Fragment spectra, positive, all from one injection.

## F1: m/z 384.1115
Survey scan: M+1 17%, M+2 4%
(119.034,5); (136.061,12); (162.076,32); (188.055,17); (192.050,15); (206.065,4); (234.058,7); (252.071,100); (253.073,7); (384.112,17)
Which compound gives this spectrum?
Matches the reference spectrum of S-N6-succinyladenosine. Formula C14H17N5O8, ion [M+H]+, structure O=C(O)CC(Nc1ncnc2c1ncn2C1OC(CO)C(O)C1O)C(=O)O. Compound class: Nucleosides, nucleotides, and analogues / Purine nucleosides. Retention 5.5 min. Collision energy 20.
Fragment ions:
119.034 C5H3N4+
136.061 C5H6N5+ protonated adenine
162.076 C7H8N5+
234.058 C8H12NO7+
252.071 C9H10N5O4+ (piece *n1cnc2c(NC(CC(=O)O)C(=O)O)ncnc21)
384.112 C14H18N5O8+ (precursor)

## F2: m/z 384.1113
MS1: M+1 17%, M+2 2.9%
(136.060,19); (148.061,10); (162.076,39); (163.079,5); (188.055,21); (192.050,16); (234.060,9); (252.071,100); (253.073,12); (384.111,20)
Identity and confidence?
C14H17N5O8, seen as [M+H]+. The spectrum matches S-N6-succinyladenosine, C(=O)(O)CC(Nc1ncnc2c1ncn2C1OC(CO)C(O)C1O)C(=O)O (MSI level 2). (Nucleosides, nucleotides, and analogues > Purine nucleosides). Retention 5.5 min. Collision energy 20.
Fragment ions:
148.061 C6H6N5+
192.050 C7H6N5O2+
252.071 C9H10N5O4+ (piece *n1cnc2c(NC(CC(=O)O)C(=O)O)ncnc21)
384.111 C14H18N5O8+ (precursor)

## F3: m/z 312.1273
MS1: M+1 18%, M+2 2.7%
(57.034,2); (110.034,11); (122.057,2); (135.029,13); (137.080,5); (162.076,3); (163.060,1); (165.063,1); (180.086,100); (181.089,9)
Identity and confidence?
[M+H]+ of N2,N2-Dimethylguanosine (C12H17N5O5); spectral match. CN(C)c1nc(=O)c2ncn(C3OC(CO)C(O)C3O)c2[nH]1. Compound class: Purine nucleosides. Retention 5.5 min. Collision energy 20.
Fragment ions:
110.034 C4H4N3O+
180.086 C7H10N5O+ (piece *n1cnc2c(=O)nc(N(C)C)[nH]c21)

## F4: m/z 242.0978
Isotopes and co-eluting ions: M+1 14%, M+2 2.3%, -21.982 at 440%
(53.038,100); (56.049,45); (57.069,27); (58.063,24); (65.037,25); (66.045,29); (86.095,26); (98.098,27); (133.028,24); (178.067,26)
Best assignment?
C9H17NNaO5+; most likely C9H17NO5 as [M+Na]+. No structure assigned. This ion alone may not settle the call. Retention 5.5 min. Collision energy 20.
Fragment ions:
53.038 C4H5+
56.049 C3H6N+
57.069 C4H9+
65.037 C5H5+
86.095 C5H12N+
133.028 C8H5O2+

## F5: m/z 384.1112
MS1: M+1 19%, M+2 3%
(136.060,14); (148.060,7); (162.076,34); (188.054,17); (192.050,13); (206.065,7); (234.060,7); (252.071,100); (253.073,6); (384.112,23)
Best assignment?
Neutral formula C14H17N5O8 ([M+H]+); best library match S-N6-succinyladenosine, SMILES O=C(O)CC(Nc1ncnc2c1ncn2C1OC(CO)C(O)C1O)C(=O)O. A positional isomer or stereoisomer could give the same spectrum. Compound class: Nucleosides, nucleotides, and analogues > Purine nucleosides. Retention 5.5 min. Collision energy 20.
Fragment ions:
162.076 C7H8N5+
188.054 C7H10NO5+
192.050 C7H6N5O2+
252.071 C9H10N5O4+ (piece *n1cnc2c(NC(CC(=O)O)C(=O)O)ncnc21)
384.112 C14H18N5O8+ (precursor)

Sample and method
Organism or sample type: Homo sapiens
Acquired on: Bruker TIMS tof MS
Run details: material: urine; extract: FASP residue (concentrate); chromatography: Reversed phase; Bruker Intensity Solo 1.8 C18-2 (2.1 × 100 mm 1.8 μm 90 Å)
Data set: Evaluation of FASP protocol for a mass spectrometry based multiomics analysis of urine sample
